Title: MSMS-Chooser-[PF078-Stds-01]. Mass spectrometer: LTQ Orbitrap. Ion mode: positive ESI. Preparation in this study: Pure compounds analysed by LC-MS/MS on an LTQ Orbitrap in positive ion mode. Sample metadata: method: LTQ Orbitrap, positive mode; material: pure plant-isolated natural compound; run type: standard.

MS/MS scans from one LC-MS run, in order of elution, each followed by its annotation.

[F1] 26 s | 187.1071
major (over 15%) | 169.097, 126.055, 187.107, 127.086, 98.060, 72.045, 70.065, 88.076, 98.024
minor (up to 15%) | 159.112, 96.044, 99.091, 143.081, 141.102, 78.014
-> Ion C8H15N2O3+, likely [M+H]+ of C8H14N2O3; structure open. (p = 0.98).
Peak assignments: 187.107 = precursor | 169.097 = C8H13N2O2+ (loss of H2O) | 159.112 = C7H15N2O2+ (loss of CO) | 127.086 = C6H11N2O+ (loss of C2H4O2) | 126.055 = C6H8NO2+ (loss of C2H7NO) | 98.060 = C5H8NO+ (loss of C3H7NO2) | 98.024 = C4H4NO2+ (loss of C4H11NO) | 96.044 = C5H6NO+ (loss of C3H9NO2) | 88.076 = C4H10NO+ (loss of C4H5NO2) | 72.045 = C3H6NO+ (loss of C5H9NO2) | 70.065 = C4H8N+ (loss of C4H7NO3)

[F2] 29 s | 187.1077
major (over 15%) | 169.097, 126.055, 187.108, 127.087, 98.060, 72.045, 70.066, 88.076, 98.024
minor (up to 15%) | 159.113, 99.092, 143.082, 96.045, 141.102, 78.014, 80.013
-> Ion C8H15N2O3+, likely [M+H]+ of C8H14N2O3; structure open. (p = 0.98).
Peak assignments: 187.108 = precursor | 169.097 = C8H13N2O2+ (loss of H2O) | 159.113 = C7H15N2O2+ (loss of CO) | 127.087 = C6H11N2O+ (loss of C2H4O2) | 126.055 = C6H8NO2+ (loss of C2H7NO) | 98.060 = C5H8NO+ (loss of C3H7NO2) | 98.024 = C4H4NO2+ (loss of C4H11NO) | 88.076 = C4H10NO+ (loss of C4H5NO2) | 72.045 = C3H6NO+ (loss of C5H9NO2) | 70.066 = C4H8N+ (loss of C4H7NO3)

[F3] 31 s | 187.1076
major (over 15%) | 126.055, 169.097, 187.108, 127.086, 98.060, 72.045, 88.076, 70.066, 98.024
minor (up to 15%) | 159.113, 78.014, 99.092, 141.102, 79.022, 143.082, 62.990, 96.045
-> Ion C8H15N2O3+, likely [M+H]+ of C8H14N2O3; structure open. (p = 0.98).
Peak assignments: 187.108 = precursor | 169.097 = C8H13N2O2+ (loss of H2O) | 159.113 = C7H15N2O2+ (loss of CO) | 127.086 = C6H11N2O+ (loss of C2H4O2) | 126.055 = C6H8NO2+ (loss of C2H7NO) | 98.060 = C5H8NO+ (loss of C3H7NO2) | 98.024 = C4H4NO2+ (loss of C4H11NO) | 88.076 = C4H10NO+ (loss of C4H5NO2) | 72.045 = C3H6NO+ (loss of C5H9NO2) | 70.066 = C4H8N+ (loss of C4H7NO3)

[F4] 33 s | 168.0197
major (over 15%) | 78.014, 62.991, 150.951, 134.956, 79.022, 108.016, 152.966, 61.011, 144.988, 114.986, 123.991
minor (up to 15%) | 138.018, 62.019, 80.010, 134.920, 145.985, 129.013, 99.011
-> Unassigned.

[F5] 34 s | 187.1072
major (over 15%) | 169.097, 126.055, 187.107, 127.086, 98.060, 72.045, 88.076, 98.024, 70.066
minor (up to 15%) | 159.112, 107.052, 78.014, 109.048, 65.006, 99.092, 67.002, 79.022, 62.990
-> Ion C8H15N2O3+, likely [M+H]+ of C8H14N2O3; structure open. (p = 0.98).
Peak assignments: 187.107 = precursor | 169.097 = C8H13N2O2+ (loss of H2O) | 159.112 = C7H15N2O2+ (loss of CO) | 127.086 = C6H11N2O+ (loss of C2H4O2) | 126.055 = C6H8NO2+ (loss of C2H7NO) | 99.092 = C5H11N2+ (loss of C3H4O3) | 98.060 = C5H8NO+ (loss of C3H7NO2) | 98.024 = C4H4NO2+ (loss of C4H11NO) | 88.076 = C4H10NO+ (loss of C4H5NO2) | 72.045 = C3H6NO+ (loss of C5H9NO2) | 70.066 = C4H8N+ (loss of C4H7NO3)

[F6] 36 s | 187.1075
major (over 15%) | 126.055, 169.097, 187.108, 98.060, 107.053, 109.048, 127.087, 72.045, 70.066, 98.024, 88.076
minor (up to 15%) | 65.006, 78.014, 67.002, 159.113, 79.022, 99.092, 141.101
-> Ion C8H15N2O3+, likely [M+H]+ of C8H14N2O3; structure open. (p = 0.96).
Peak assignments: 187.108 = precursor | 169.097 = C8H13N2O2+ (loss of H2O) | 159.113 = C7H15N2O2+ (loss of CO) | 127.087 = C6H11N2O+ (loss of C2H4O2) | 126.055 = C6H8NO2+ (loss of C2H7NO) | 99.092 = C5H11N2+ (loss of C3H4O3) | 98.060 = C5H8NO+ (loss of C3H7NO2) | 98.024 = C4H4NO2+ (loss of C4H11NO) | 88.076 = C4H10NO+ (loss of C4H5NO2) | 72.045 = C3H6NO+ (loss of C5H9NO2) | 70.066 = C4H8N+ (loss of C4H7NO3)

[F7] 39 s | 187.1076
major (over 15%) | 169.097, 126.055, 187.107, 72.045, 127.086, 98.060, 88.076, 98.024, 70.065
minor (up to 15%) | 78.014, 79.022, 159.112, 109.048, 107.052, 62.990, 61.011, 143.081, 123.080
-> Ion C8H15N2O3+, likely [M+H]+ of C8H14N2O3; structure open. (p = 0.98).
Peak assignments: 187.107 = precursor | 169.097 = C8H13N2O2+ (loss of H2O) | 159.112 = C7H15N2O2+ (loss of CO) | 143.081 = C6H11N2O2+ (loss of C2H4O) | 127.086 = C6H11N2O+ (loss of C2H4O2) | 126.055 = C6H8NO2+ (loss of C2H7NO) | 98.060 = C5H8NO+ (loss of C3H7NO2) | 98.024 = C4H4NO2+ (loss of C4H11NO) | 88.076 = C4H10NO+ (loss of C4H5NO2) | 72.045 = C3H6NO+ (loss of C5H9NO2) | 70.065 = C4H8N+ (loss of C4H7NO3)

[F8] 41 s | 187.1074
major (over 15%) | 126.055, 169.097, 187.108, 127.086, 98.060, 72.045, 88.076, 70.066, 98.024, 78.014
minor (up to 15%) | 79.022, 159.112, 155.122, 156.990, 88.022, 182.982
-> Ion C8H15N2O3+, likely [M+H]+ of C8H14N2O3; structure open. (p = 0.98).
Peak assignments: 187.108 = precursor | 169.097 = C8H13N2O2+ (loss of H2O) | 159.112 = C7H15N2O2+ (loss of CO) | 127.086 = C6H11N2O+ (loss of C2H4O2) | 126.055 = C6H8NO2+ (loss of C2H7NO) | 98.060 = C5H8NO+ (loss of C3H7NO2) | 98.024 = C4H4NO2+ (loss of C4H11NO) | 88.076 = C4H10NO+ (loss of C4H5NO2) | 72.045 = C3H6NO+ (loss of C5H9NO2) | 70.066 = C4H8N+ (loss of C4H7NO3)

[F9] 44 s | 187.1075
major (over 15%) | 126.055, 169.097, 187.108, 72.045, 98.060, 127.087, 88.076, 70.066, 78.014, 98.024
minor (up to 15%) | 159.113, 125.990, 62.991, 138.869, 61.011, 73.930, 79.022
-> Ion C8H15N2O3+, likely [M+H]+ of C8H14N2O3; structure open. (p = 0.98).
Peak assignments: 187.108 = precursor | 169.097 = C8H13N2O2+ (loss of H2O) | 159.113 = C7H15N2O2+ (loss of CO) | 127.087 = C6H11N2O+ (loss of C2H4O2) | 126.055 = C6H8NO2+ (loss of C2H7NO) | 98.060 = C5H8NO+ (loss of C3H7NO2) | 98.024 = C4H4NO2+ (loss of C4H11NO) | 88.076 = C4H10NO+ (loss of C4H5NO2) | 72.045 = C3H6NO+ (loss of C5H9NO2) | 70.066 = C4H8N+ (loss of C4H7NO3)

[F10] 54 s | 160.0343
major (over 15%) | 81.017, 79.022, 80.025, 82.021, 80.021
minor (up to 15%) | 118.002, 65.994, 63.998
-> No annotation.

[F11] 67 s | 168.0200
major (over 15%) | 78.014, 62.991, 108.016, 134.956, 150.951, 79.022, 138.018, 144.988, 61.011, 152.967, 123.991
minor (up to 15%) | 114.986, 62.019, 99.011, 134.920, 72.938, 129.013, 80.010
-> No confident match or formula.

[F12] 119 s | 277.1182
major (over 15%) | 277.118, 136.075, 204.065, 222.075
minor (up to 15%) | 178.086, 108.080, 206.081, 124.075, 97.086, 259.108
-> Ion formula C14H17N2O4+; adduct and structure open. (p = 0.97).
Peak assignments: 277.118 = precursor | 259.108 = C14H15N2O3+ (loss of H2O) | 222.075 = C11H12NO4+ (loss of C3H5N) | 206.081 = C11H12NO3+ (loss of C3H5NO) | 204.065 = C11H10NO3+ (loss of C3H7NO) | 178.086 = C10H12NO2+ (loss of C4H5NO2) | 136.075 = C8H10NO+ (loss of C6H7NO3) | 124.075 = C7H10NO+ (loss of C7H7NO3) | 108.080 = C7H10N+ (loss of C7H7NO4)

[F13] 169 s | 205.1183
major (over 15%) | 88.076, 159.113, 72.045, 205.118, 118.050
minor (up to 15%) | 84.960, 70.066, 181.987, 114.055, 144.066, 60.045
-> Ion C8H17N2O4+, likely [M+H]+ of C8H16N2O4; structure open. Likely class: Carboxylic acids and derivatives. (p = 0.99).
Peak assignments: 205.118 = precursor | 159.113 = C7H15N2O2+ (loss of CH2O2) | 118.050 = C4H8NO3+ (loss of C4H9NO) | 88.076 = C4H10NO+ (loss of C4H7NO3) | 72.045 = C3H6NO+ (loss of C5H11NO3) | 70.066 = C4H8N+ (loss of C4H9NO4)
Candidates for C8H16N2O4 [M+H]+, with the chance of each: CCNC(=O)CC(NCCO)C(=O)O (in silico): 0.09 | CN(C)C(=O)CC(NCCO)C(=O)O (in silico): 0.03 | none of these: 0.88

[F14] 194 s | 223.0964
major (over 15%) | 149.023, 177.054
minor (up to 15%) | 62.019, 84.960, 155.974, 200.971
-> Diethyl phthalate, CCOC(=O)c1ccccc1C(=O)OCC; C12H14O4, [M+H]+. No standard was run. (p = 0.90).
Peak assignments: 177.054 = C10H9O3+ (loss of C2H6O) | 149.023 = C8H5O3+ (loss of C4H10O)
Candidates for C12H14O4 [M+H]+, with the chance of each: Diethyl phthalate, CCOC(=O)c1ccccc1C(=O)OCC: 0.90 | 3,3-diethoxy-2-benzofuran-1-one, CCOC1(OCC)OC(=O)c2ccccc21: 0.05 | none of these: 0.05

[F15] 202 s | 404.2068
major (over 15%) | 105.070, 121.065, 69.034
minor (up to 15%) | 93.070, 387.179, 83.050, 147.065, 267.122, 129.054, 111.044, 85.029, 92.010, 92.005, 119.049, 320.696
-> Ion C22H30NO6+, likely [M+NH4]+ of C22H26O6; structure open. (p = 0.96).
Peak assignments: 387.179 = C22H27O6+ (loss of NH3) | 267.122 = C14H19O5+ (loss of C8H11NO) | 147.065 = C6H11O4+ | 129.054 = C6H9O3+ | 121.065 = C8H9O+ | 111.044 = C6H7O2+ | 105.070 = C8H9+ | 93.070 = C7H9+ | 85.029 = C4H5O2+ | 83.050 = C5H7O+ | 69.034 = C4H5O+
Candidates for C22H26O6 [M+NH4]+, with the chance of each: Cc1ccc(C2OC3COC(c4ccc(C)cc4)OC3C(C(O)CO)O2)cc1: 0.47 | Cc1ccc(C2OCC(C(O)C(O)C3COC(c4ccc(C)cc4)O3)O2)cc1: 0.09 | Cc1ccccc1C1OC2COC(c3ccccc3C)OC2C(C(O)CO)O1: 0.04 | Cc1ccc(C2OCC(C3OC(c4ccc(C)cc4)OC3C(O)CO)O2)cc1: 0.03 | none of these: 0.37

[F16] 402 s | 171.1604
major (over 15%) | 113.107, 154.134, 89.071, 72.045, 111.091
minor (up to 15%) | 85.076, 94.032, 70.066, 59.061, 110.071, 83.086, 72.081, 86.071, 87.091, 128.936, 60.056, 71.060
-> Ion C8H19N4+, likely [M+H]+ of C8H18N4; structure open. (p = 0.85).
Peak assignments: 154.134 = C8H16N3+ (loss of NH3) | 113.107 = C6H13N2+ (loss of C2H6N2) | 111.091 = C6H11N2+ (loss of C2H8N2) | 87.091 = C4H11N2+ (loss of C4H8N2) | 86.071 = C3H8N3+ (loss of C5H11N) | 85.076 = C4H9N2+ (loss of C4H10N2) | 83.086 = C6H11+ (loss of C2H8N4) | 72.081 = C4H10N+ (loss of C4H9N3) | 71.060 = C3H7N2+ (loss of C5H12N2) | 70.066 = C4H8N+ (loss of C4H11N3) | 59.061 = C2H7N2+ (loss of C6H12N2)

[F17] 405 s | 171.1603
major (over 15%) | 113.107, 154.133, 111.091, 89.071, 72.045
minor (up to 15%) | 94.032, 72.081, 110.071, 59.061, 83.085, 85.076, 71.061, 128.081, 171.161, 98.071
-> Ion C8H19N4+, likely [M+H]+ of C8H18N4; structure open. (p = 0.85).
Peak assignments: 171.161 = precursor | 154.133 = C8H16N3+ (loss of NH3) | 113.107 = C6H13N2+ (loss of C2H6N2) | 111.091 = C6H11N2+ (loss of C2H8N2) | 98.071 = C4H8N3+ (loss of C4H11N) | 85.076 = C4H9N2+ (loss of C4H10N2) | 83.085 = C6H11+ (loss of C2H8N4) | 72.081 = C4H10N+ (loss of C4H9N3) | 71.061 = C3H7N2+ (loss of C5H12N2) | 59.061 = C2H7N2+ (loss of C6H12N2)

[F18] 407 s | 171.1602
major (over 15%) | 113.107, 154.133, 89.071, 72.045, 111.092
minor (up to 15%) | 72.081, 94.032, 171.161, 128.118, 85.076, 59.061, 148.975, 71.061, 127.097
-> Ion C8H19N4+, likely [M+H]+ of C8H18N4; structure open. (p = 0.84).
Peak assignments: 171.161 = precursor | 154.133 = C8H16N3+ (loss of NH3) | 128.118 = C6H14N3+ (loss of C2H5N) | 127.097 = C5H11N4+ (loss of C3H8) | 113.107 = C6H13N2+ (loss of C2H6N2) | 111.092 = C6H11N2+ (loss of C2H8N2) | 85.076 = C4H9N2+ (loss of C4H10N2) | 72.081 = C4H10N+ (loss of C4H9N3) | 71.061 = C3H7N2+ (loss of C5H12N2) | 59.061 = C2H7N2+ (loss of C6H12N2)

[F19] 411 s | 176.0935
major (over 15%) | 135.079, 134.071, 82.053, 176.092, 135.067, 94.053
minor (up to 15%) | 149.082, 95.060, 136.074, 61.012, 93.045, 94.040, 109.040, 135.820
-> Ion formula C8H10N5+; adduct and structure open. (p = 0.99).
Peak assignments: 176.092 = precursor | 149.082 = C7H9N4+ (loss of HCN) | 136.074 = C6H8N4+• | 135.079 = C7H9N3+• | 135.067 = C6H7N4+ (loss of C2H3N) | 134.071 = C7H8N3+ (loss of CH2N2) | 95.060 = C5H7N2+ (loss of C3H3N3) | 94.053 = C5H6N2+• | 94.040 = C4H4N3+ (loss of C4H6N2) | 93.045 = C5H5N2+ (loss of C3H5N3)

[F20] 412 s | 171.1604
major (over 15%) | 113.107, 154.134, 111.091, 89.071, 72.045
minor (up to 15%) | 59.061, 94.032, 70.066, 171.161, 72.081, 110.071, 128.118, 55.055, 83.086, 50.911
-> Ion C8H19N4+, likely [M+H]+ of C8H18N4; structure open. (p = 0.85).
Peak assignments: 171.161 = precursor | 154.134 = C8H16N3+ (loss of NH3) | 128.118 = C6H14N3+ (loss of C2H5N) | 113.107 = C6H13N2+ (loss of C2H6N2) | 111.091 = C6H11N2+ (loss of C2H8N2) | 83.086 = C6H11+ (loss of C2H8N4) | 72.081 = C4H10N+ (loss of C4H9N3) | 70.066 = C4H8N+ (loss of C4H11N3) | 59.061 = C2H7N2+ (loss of C6H12N2) | 55.055 = C4H7+ (loss of C4H12N4)

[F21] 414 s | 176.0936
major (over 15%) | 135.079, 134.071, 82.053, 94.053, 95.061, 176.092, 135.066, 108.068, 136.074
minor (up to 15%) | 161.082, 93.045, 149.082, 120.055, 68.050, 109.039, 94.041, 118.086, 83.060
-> Ion formula C8H10N5+; adduct and structure open. (p = 0.99).
Peak assignments: 176.092 = precursor | 149.082 = C7H9N4+ (loss of HCN) | 135.079 = C7H9N3+• | 135.066 = C6H7N4+ (loss of C2H3N) | 134.071 = C7H8N3+ (loss of CH2N2) | 120.055 = C6H6N3+ (loss of C2H4N2) | 108.068 = C6H8N2+• | 95.061 = C5H7N2+ (loss of C3H3N3) | 94.053 = C5H6N2+• | 94.041 = C4H4N3+ (loss of C4H6N2) | 93.045 = C5H5N2+ (loss of C3H5N3) | 83.060 = C4H7N2+ (loss of C4H3N3) | 68.050 = C4H6N+ (loss of C4H4N4)

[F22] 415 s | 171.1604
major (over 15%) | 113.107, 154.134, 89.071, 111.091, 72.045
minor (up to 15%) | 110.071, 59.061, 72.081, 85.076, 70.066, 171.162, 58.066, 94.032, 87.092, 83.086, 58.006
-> Ion C8H19N4+, likely [M+H]+ of C8H18N4; structure open. (p = 0.85).
Peak assignments: 171.162 = precursor | 154.134 = C8H16N3+ (loss of NH3) | 113.107 = C6H13N2+ (loss of C2H6N2) | 111.091 = C6H11N2+ (loss of C2H8N2) | 87.092 = C4H11N2+ (loss of C4H8N2) | 85.076 = C4H9N2+ (loss of C4H10N2) | 83.086 = C6H11+ (loss of C2H8N4) | 72.081 = C4H10N+ (loss of C4H9N3) | 70.066 = C4H8N+ (loss of C4H11N3) | 59.061 = C2H7N2+ (loss of C6H12N2) | 58.066 = C3H8N+ (loss of C5H11N3)

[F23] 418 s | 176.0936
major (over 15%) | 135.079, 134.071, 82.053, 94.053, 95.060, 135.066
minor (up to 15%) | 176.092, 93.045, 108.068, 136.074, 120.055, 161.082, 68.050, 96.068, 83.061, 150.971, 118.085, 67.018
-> Ion formula C8H10N5+; adduct and structure open. (p = 0.99).
Peak assignments: 176.092 = precursor | 135.079 = C7H9N3+• | 135.066 = C6H7N4+ (loss of C2H3N) | 134.071 = C7H8N3+ (loss of CH2N2) | 120.055 = C6H6N3+ (loss of C2H4N2) | 95.060 = C5H7N2+ (loss of C3H3N3) | 94.053 = C5H6N2+• | 93.045 = C5H5N2+ (loss of C3H5N3) | 83.061 = C4H7N2+ (loss of C4H3N3) | 68.050 = C4H6N+ (loss of C4H4N4)

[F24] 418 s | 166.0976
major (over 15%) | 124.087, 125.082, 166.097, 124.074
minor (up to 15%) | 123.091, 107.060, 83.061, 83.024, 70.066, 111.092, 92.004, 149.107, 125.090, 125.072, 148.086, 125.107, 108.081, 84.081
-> Ion C8H12N3O+, likely [M+H]+ of C8H11N3O; structure open. (p = 0.95).
Peak assignments: 166.097 = precursor | 148.086 = C8H10N3+ (loss of H2O) | 125.072 = C6H9N2O+ (loss of C2H3N) | 124.087 = C6H10N3+ (loss of C2H2O) | 123.091 = C7H11N2+ (loss of HNCO) | 111.092 = C6H11N2+ (loss of C2HNO) | 108.081 = C7H10N+ (loss of CH2N2O) | 107.060 = C6H7N2+ (loss of C2H5NO) | 84.081 = C5H10N+ (loss of C3H2N2O) | 83.061 = C4H7N2+ (loss of C4H5NO) | 83.024 = C3H3N2O+ (loss of C5H9N) | 70.066 = C4H8N+ (loss of C4H4N2O)

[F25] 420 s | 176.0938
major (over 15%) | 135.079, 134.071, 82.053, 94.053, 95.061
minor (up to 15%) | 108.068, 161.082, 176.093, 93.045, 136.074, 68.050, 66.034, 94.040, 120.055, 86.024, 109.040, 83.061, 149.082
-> Ion formula C8H10N5+; adduct and structure open. (p = 0.99).
Peak assignments: 176.093 = precursor | 149.082 = C7H9N4+ (loss of HCN) | 135.079 = C7H9N3+• | 134.071 = C7H8N3+ (loss of CH2N2) | 120.055 = C6H6N3+ (loss of C2H4N2) | 108.068 = C6H8N2+• | 95.061 = C5H7N2+ (loss of C3H3N3) | 94.053 = C5H6N2+• | 94.040 = C4H4N3+ (loss of C4H6N2) | 93.045 = C5H5N2+ (loss of C3H5N3) | 83.061 = C4H7N2+ (loss of C4H3N3) | 68.050 = C4H6N+ (loss of C4H4N4) | 66.034 = C4H4N+ (loss of C4H6N4)

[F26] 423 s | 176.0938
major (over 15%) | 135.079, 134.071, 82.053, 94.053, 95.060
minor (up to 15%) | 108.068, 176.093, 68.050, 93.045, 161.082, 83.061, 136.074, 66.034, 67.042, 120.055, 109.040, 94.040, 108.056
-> Ion formula C8H10N5+; adduct and structure open. (p = 0.99).
Peak assignments: 176.093 = precursor | 135.079 = C7H9N3+• | 134.071 = C7H8N3+ (loss of CH2N2) | 120.055 = C6H6N3+ (loss of C2H4N2) | 108.068 = C6H8N2+• | 108.056 = C5H6N3+ (loss of C3H4N2) | 95.060 = C5H7N2+ (loss of C3H3N3) | 94.053 = C5H6N2+• | 94.040 = C4H4N3+ (loss of C4H6N2) | 93.045 = C5H5N2+ (loss of C3H5N3) | 83.061 = C4H7N2+ (loss of C4H3N3) | 68.050 = C4H6N+ (loss of C4H4N4) | 66.034 = C4H4N+ (loss of C4H6N4)

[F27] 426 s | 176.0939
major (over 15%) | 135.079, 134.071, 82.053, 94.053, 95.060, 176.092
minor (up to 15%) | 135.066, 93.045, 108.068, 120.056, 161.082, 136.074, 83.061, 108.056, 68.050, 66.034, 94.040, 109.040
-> Ion formula C8H10N5+; adduct and structure open. (p = 0.99).
Peak assignments: 176.092 = precursor | 135.079 = C7H9N3+• | 135.066 = C6H7N4+ (loss of C2H3N) | 134.071 = C7H8N3+ (loss of CH2N2) | 120.056 = C6H6N3+ (loss of C2H4N2) | 108.068 = C6H8N2+• | 108.056 = C5H6N3+ (loss of C3H4N2) | 95.060 = C5H7N2+ (loss of C3H3N3) | 94.053 = C5H6N2+• | 94.040 = C4H4N3+ (loss of C4H6N2) | 93.045 = C5H5N2+ (loss of C3H5N3) | 83.061 = C4H7N2+ (loss of C4H3N3) | 68.050 = C4H6N+ (loss of C4H4N4) | 66.034 = C4H4N+ (loss of C4H6N4)

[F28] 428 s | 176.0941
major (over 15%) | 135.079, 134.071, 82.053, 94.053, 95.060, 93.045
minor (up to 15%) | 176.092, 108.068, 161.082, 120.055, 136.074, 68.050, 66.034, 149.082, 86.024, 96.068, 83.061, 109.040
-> Ion formula C8H10N5+; adduct and structure open. (p = 0.99).
Peak assignments: 176.092 = precursor | 149.082 = C7H9N4+ (loss of HCN) | 135.079 = C7H9N3+• | 134.071 = C7H8N3+ (loss of CH2N2) | 120.055 = C6H6N3+ (loss of C2H4N2) | 108.068 = C6H8N2+• | 95.060 = C5H7N2+ (loss of C3H3N3) | 94.053 = C5H6N2+• | 93.045 = C5H5N2+ (loss of C3H5N3) | 68.050 = C4H6N+ (loss of C4H4N4) | 66.034 = C4H4N+ (loss of C4H6N4)

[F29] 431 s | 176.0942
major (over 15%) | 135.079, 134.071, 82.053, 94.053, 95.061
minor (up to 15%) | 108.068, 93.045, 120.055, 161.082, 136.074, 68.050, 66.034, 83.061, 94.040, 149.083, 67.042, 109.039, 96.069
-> Ion formula C8H10N5+; adduct and structure open. (p = 0.99).
Peak assignments: 135.079 = C7H9N3+• | 134.071 = C7H8N3+ (loss of CH2N2) | 120.055 = C6H6N3+ (loss of C2H4N2) | 108.068 = C6H8N2+• | 95.061 = C5H7N2+ (loss of C3H3N3) | 94.053 = C5H6N2+• | 94.040 = C4H4N3+ (loss of C4H6N2) | 93.045 = C5H5N2+ (loss of C3H5N3) | 83.061 = C4H7N2+ (loss of C4H3N3) | 68.050 = C4H6N+ (loss of C4H4N4) | 66.034 = C4H4N+ (loss of C4H6N4)
